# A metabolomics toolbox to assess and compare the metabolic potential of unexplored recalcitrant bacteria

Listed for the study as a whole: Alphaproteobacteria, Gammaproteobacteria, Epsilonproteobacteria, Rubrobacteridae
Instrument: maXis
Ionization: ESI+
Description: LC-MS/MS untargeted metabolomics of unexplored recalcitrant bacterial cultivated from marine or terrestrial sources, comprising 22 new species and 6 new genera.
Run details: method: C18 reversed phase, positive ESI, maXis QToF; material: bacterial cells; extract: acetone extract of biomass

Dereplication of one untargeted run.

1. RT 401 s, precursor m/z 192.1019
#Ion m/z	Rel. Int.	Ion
146.097	100	C10H12N+
162.055	37	C9H8NO2+
144.045	33	C9H6NO+
89.039	29	C7H5+
120.081	21	C8H10N+
116.050	19	C8H6N+
91.055	17	C7H7+
103.054	16	C8H7+
77.039	12	C6H5+
79.054	10	C6H7+
190.050	10
105.070	10	C8H9+
147.100	9
145.047	7
192.103	6	C11H14NO2+ precursor
163.058	6
129.070	6	C10H9+
118.065	5	C8H8N+
172.039	5
117.056	5
130.066	5	C9H8N+
128.063	5
131.050	5	C9H7O+
105.045	4
90.043	4
107.050	4
104.061	3
Annotation: Ion formula C11H14NO2+; adduct and structure open.

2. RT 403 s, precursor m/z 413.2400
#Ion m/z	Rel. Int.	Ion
169.097	100	C8H13N2O2+
282.182	60	C14H24N3O3+
84.081	54	C5H10N+
141.103	33	C7H13N2O+
254.187	22	C13H24N3O2+
70.065	10	C4H8N+
283.185	9
132.066	9	C5H10NO3+
170.100	9
211.145	7	C11H19N2O2+
413.239	5	C19H33N4O6+ precursor
183.150	5	C10H19N2O+
245.150	5	C11H21N2O4+
342.204	3
86.097	3
85.084	3
255.191	3
187.108	2
112.077	2
Annotation: C19H33N4O6+; most likely C19H32N4O6 as [M+H]+. No structure assigned.

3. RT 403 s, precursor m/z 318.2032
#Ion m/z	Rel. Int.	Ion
173.129	100	C8H17N2O2+
86.096	35	C5H12N+
229.155	16	C11H21N2O3+
157.097	11	C7H13N2O2+
174.132	9
201.125	8	C9H17N2O3+
70.065	6	C4H8N+
185.092	6	C8H13N2O3+
173.092	6	C7H13N2O3+
72.081	5	C4H10N+
60.045	4	C2H6NO+
316.187	4
69.070	4	C5H9+
230.157	4
120.081	3
82.065	3
70.029	3
128.107	3
100.075	3
145.062	3
98.061	3
87.056	2
182.084	2
118.087	2
Annotation: C14H28N3O5+; most likely C14H27N3O5 as [M+H]+. No structure assigned.
Chance of each structure for C14H27N3O5 [M+H]+: 0.35 Ser-Ile-Val, CCC(C)C(NC(=O)C(N)CO)C(=O)NC(C(=O)O)C(C)C | 0.11 Ser-Leu-Val, CC(C)CC(NC(=O)C(N)CO)C(=O)NC(C(=O)O)C(C)C | 0.54 something else

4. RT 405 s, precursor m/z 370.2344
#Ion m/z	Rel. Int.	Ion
312.193	100	C15H26N3O4+
70.065	30	C4H8N+
167.118	18	C9H15N2O+
313.196	17
215.140	9	C10H19N2O3+
195.113	9	C10H15N2O2+
213.124	5	C10H17N2O3+
98.060	4	C5H8NO+
155.082	3
116.071	2
294.182	2
Annotation: C18H32N3O5+; most likely C18H31N3O5 as [M+H]+. No structure assigned.
Chance of each structure for C18H31N3O5 [M+H]+: 0.18 CC(=O)CC(C)(C)NCC(=O)N1CCCC1C(=O)NC(C(=O)O)C(C)C (in silico) | 0.82 something else

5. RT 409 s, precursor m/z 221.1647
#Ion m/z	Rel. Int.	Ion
204.138	100	C13H18NO+
70.065	13	C4H8N+
205.142	12
146.096	7	C10H12N+
152.107	7	C9H14NO+
221.165	6	C13H21N2O+ precursor
161.119	6
160.112	4	C11H14N+
219.149	3
72.081	3
147.104	2
186.127	2
94.065	2
108.081	2
110.097	2
Annotation: C13H21N2O+; most likely C13H20N2O as [M+H]+. No structure assigned.

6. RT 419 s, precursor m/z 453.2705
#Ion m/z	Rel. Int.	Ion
227.139	100	C11H19N2O3+
228.142	13
86.060	13	C4H8NO+
86.096	7	C5H12N+
68.049	6	C4H6N+
181.134	3
70.065	3
199.144	3
114.091	2
Annotation: Ion formula C22H37N4O6+; adduct and structure open. Class: Carboxylic acids and derivatives.

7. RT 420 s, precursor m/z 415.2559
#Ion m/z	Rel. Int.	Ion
72.081	100	C4H10N+
282.182	59	C14H24N3O3+
116.071	57	C5H10NO2+
86.096	54	C5H12N+
201.123	31	C9H17N2O3+
183.113	29	C9H15N2O2+
70.065	19	C4H8N+
215.139	18	C10H19N2O3+
283.185	9
69.070	5	C5H9+
254.186	5	C13H24N3O2+
300.192	5	C14H26N3O4+
173.129	5	C8H17N2O2+
73.084	5
237.159	5	C13H21N2O2+
117.074	4
184.115	4
187.108	4
202.127	4
159.113	3
87.100	3
Annotation: C19H35N4O6+; most likely C19H34N4O6 as [M+H]+. No structure assigned. Class: Polypeptides.
Chance of each structure for C19H34N4O6 [M+H]+: 0.16 CCC(C)C(N)C(=O)NC(CO)C(=O)NC(C(=O)N1CCCC1C(=O)O)C(C)C (in silico) | 0.84 something else

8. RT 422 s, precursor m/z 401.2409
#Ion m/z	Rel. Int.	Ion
288.156	100	C12H22N3O5+
227.140	63	C11H19N2O3+
86.060	52	C4H8NO+
199.144	46	C10H19N2O2+
86.096	22	C5H12N+
342.203	15	C16H28N3O5+
401.241	14	C18H33N4O6+ precursor
171.076	14	C7H11N2O3+
289.158	14
68.050	10	C4H6N+
116.070	9	C5H10NO2+
72.081	8	C4H10N+
143.082	7	C6H11N2O2+
100.076	7	C5H10NO+
175.108	6	C7H15N2O3+
228.142	6
70.065	6	C4H8N+
200.148	4
Annotation: C18H33N4O6+; most likely C18H32N4O6 as [M+H]+. No structure assigned.

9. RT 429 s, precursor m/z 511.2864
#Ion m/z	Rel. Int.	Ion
70.065	100	C4H8N+
311.208	71
226.119	54	C10H16N3O3+
183.149	48	C10H19N2O+
368.229	30	C17H30N5O4+
339.203	25	C16H27N4O4+
396.225	24	C18H30N5O5+
383.229	19	C18H31N4O5+
173.092	17	C7H13N2O3+
312.211	14
211.144	13	C11H19N2O2+
268.165	10	C13H22N3O3+
116.071	10	C5H10NO2+
127.086	9	C6H11N2O+
227.122	8
240.170	8	C12H22N3O2+
71.068	7
184.153	6
283.139	6	C12H19N4O4+
511.286	6	C23H39N6O7+ precursor
340.206	5
369.232	5
378.213	5	C18H28N5O4+
86.096	5	C5H12N+
129.066	4
155.081	4
198.124	4
384.233	4
Annotation: C23H39N6O7+; most likely C23H38N6O7 as [M+H]+. No structure assigned.

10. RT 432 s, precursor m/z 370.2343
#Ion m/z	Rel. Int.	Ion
312.192	100	C15H26N3O4+
153.102	63	C8H13N2O+
181.097	58	C9H13N2O2+
70.065	52	C4H8N+
313.194	14
86.097	10	C5H12N+
155.082	8	C7H11N2O2+
229.156	7	C11H21N2O3+
182.101	6
154.105	5
Annotation: C18H32N3O5+; most likely C18H31N3O5 as [M+H]+. No structure assigned.

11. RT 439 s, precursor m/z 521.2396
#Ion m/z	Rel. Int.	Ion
261.124	100	C14H17N2O3+
120.081	28	C8H10N+
262.127	14
86.060	11	C4H8NO+
68.049	9	C4H6N+
215.118	8	C13H15N2O+
187.123	4	C12H15N2+
233.129	4
170.068	4
170.097	3
263.135	3
160.112	3
70.065	3
Annotation: Ion formula C28H33N4O6+; adduct and structure open.

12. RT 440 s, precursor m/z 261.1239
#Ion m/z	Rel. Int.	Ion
120.081	100	C8H10N+
86.060	38	C4H8NO+
261.124	31	C14H17N2O3+ precursor
68.049	28	C4H6N+
215.118	26	C13H15N2O+
187.123	23	C12H15N2+
103.054	14	C8H7+
233.129	9	C13H17N2O2+
121.084	8
116.071	8	C5H10NO2+
91.054	7	C7H7+
70.065	5	C4H8N+
170.097	5	C12H12N+
170.069	5
216.122	4
188.126	3
77.039	3
243.113	3
160.112	3
69.057	3
158.096	2
93.070	2
Annotation: Ion formula C14H17N2O3+; adduct and structure open.

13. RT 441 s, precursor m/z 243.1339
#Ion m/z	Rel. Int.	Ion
86.096	100	C5H12N+
84.044	89	C4H6NO+
132.102	74	C6H14NO2+
197.129	41	C10H17N2O2+
141.066	7
129.066	6	C5H9N2O2+
198.132	4
85.047	4
87.100	4
133.105	3
243.134	3	C11H19N2O4+ precursor
113.071	2
Annotation: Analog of Pyroglutamylvaline (CC(C)C(NC(=O)C1CCC(=O)N1)C(=O)O); mass difference +14.0157, +CH2. Likely C11H18N2O4, observed as [M+H]+. Suggests one more CH2 (methylated form or homolog). The formula is firmer than the structure.

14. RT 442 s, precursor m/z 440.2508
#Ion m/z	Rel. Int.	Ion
70.065	100	C4H8N+
155.081	96	C7H11N2O2+
127.087	76	C6H11N2O+
286.176	24	C13H24N3O4+
126.091	16	C7H12NO+
440.255	15	C20H34N5O6+ precursor
183.113	14	C9H15N2O2+
383.229	14	C18H31N4O5+
252.133	12	C12H18N3O3+
211.108	10	C10H15N2O3+
213.123	10	C10H17N2O3+
326.208	8	C16H28N3O4+
309.155	8	C14H21N4O4+
108.081	8	C7H10N+
272.160	7	C12H22N3O4+
156.085	6
211.145	5	C11H19N2O2+
Annotation: C20H34N5O6+; most likely C20H33N5O6 as [M+H]+. No structure assigned.
Chance of each structure for C20H33N5O6 [M+H]+: 0.08 CCC(C)C(NC(=O)C1CCCN1C(=O)C1CCCN1C(=O)CN)C(=O)NCC(=O)O (in silico) | 0.04 CC(C)CC(NC(=O)C1CCCN1C(=O)C1CCCN1C(=O)CN)C(=O)NCC(=O)O (in silico) | 0.88 something else

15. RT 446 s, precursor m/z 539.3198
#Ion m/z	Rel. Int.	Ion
70.065	100	C4H8N+
329.183	53	C14H25N4O5+
539.319	42	C25H43N6O7+ precursor
272.161	32	C12H22N3O4+
254.151	32	C12H20N3O3+
127.087	26	C6H11N2O+
183.150	25	C10H19N2O+
155.082	22	C7H11N2O2+
268.167	17	C13H22N3O3+
211.145	11	C11H19N2O2+
226.156	9	C11H20N3O2+
537.303	8
452.251	8	C21H34N5O6+
337.224	8
330.187	8
464.286	7	C23H38N5O5+
229.155	6	C11H21N2O3+
365.219	6	C18H29N4O4+
197.129	6	C10H17N2O2+
71.068	6
255.154	5
173.093	5	C7H13N2O3+
86.096	5	C5H12N+
273.164	5
169.133	5	C9H17N2O+
436.292	5	C22H38N5O4+
383.229	4	C18H31N4O5+
367.234	4	C18H31N4O4+
Annotation: C25H43N6O7+; most likely C25H42N6O7 as [M+H]+. No structure assigned.

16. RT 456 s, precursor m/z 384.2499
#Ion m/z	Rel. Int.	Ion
326.208	100	C16H28N3O4+
70.065	41	C4H8N+
327.211	20
167.118	18	C9H15N2O+
229.155	14	C11H21N2O3+
195.113	10	C10H15N2O2+
213.123	6	C10H17N2O3+
98.060	5	C5H8NO+
155.083	2
308.196	2
Annotation: C19H34N3O5+; most likely C19H33N3O5 as [M+H]+. No structure assigned.

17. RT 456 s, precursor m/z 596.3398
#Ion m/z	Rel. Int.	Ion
70.065	100	C4H8N+
329.182	65	C14H25N4O5+
272.160	61
596.339	59	C27H46N7O8+ precursor
127.086	57	C6H11N2O+
155.082	28	C7H11N2O2+
254.151	24	C12H20N3O3+
521.309	17	C25H41N6O6+
197.129	10	C10H17N2O2+
325.188	10
169.134	9	C9H17N2O+
330.185	9
273.163	9
493.314	7	C24H41N6O5+
522.312	7
226.155	7	C11H20N3O2+
86.097	6	C5H12N+
268.166	6	C13H22N3O3+
240.170	6	C12H22N3O2+
71.068	5
72.080	5	C4H10N+
183.150	5	C10H19N2O+
422.240	4	C20H32N5O5+
Annotation: C27H46N7O8+; most likely C27H45N7O8 as [M+H]+. No structure assigned.

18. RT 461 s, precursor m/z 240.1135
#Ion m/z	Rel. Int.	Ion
181.077	100	C12H9N2+
240.114	40	C14H14N3O+ precursor
154.066	27	C11H8N+
182.080	14
198.103	12	C12H12N3+
155.061	10	C10H7N2+
127.054	3
179.061	3
128.050	3
169.076	2
Annotation: C14H14N3O+; most likely C14H13N3O as [M+H]+. No structure assigned.
Chance of each structure for C14H13N3O [M+H]+: 0.17 CC(=O)NCc1nccc2c1[nH]c1ccccc12 (in silico) | 0.04 N-[3-(5-cyano-1H-indol-3-yl)prop-2-enyl]acetamide, CC(=O)NCC=Cc1c[nH]c2ccc(C#N)cc12 | 0.79 something else

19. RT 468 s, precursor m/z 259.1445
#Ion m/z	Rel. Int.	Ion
144.081	100	C10H10N+
201.103	19	C12H13N2O+
145.085	11
195.092	10	C13H11N2+
130.065	5	C9H8N+
117.071	4
144.045	4
143.074	2
202.107	2
Annotation: C15H19N2O2+; most likely C15H18N2O2 as [M+H]+. No structure assigned.

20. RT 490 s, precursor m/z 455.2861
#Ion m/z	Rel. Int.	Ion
211.144	100	C11H19N2O2+
324.228	46	C17H30N3O3+
126.128	33	C8H16N+
183.149	30	C10H19N2O+
70.065	22	C4H8N+
212.147	11
296.233	11	C16H30N3O2+
325.232	10
455.286	10	C22H39N4O6+ precursor
132.065	9	C5H10NO3+
342.202	9	C16H28N3O5+
86.096	6	C5H12N+
286.175	5	C13H24N3O4+
127.131	4
229.154	4	C11H21N2O3+
110.096	4
184.153	4
84.080	3
86.059	3
227.138	3
155.081	3
Annotation: C22H39N4O6+; most likely C22H38N4O6 as [M+H]+. No structure assigned.

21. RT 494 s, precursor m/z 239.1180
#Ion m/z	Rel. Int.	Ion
239.118	100	C15H15N2O+ precursor
169.076	24	C11H9N2+
168.068	5	C11H8N2+•
170.080	3
115.054	3	C9H7+
71.049	1
181.076	1	C12H9N2+
142.065	1	C10H8N+
182.083	1
154.064	1	C11H8N+
Annotation: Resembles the [M+H]+ spectrum of Harmine (COc1ccc2c(c1)[nH]c1c(C)nccc12, m/z 213.1022); the precursor differs by +C2H2. That gives C15H14N2O ([M+H]+). Suggests C2H2 more (two carbons and a double bond). The link is tentative.

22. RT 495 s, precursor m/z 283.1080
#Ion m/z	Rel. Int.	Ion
283.109	100	C16H15N2O3+ precursor
169.076	41	C11H9N2+
265.098	12	C16H13N2O2+
86.060	11	C4H8NO+
132.066	10
120.081	10	C8H10N+
168.068	8	C11H8N2+•
171.077	7
227.119	5	C14H15N2O+
239.119	5	C15H15N2O+
170.080	4
199.122	4	C13H15N2+
115.055	3	C9H7+
68.049	3	C4H6N+
240.122	3
Annotation: C16H15N2O3+; most likely C16H14N2O3 as [M+H]+. No structure assigned.
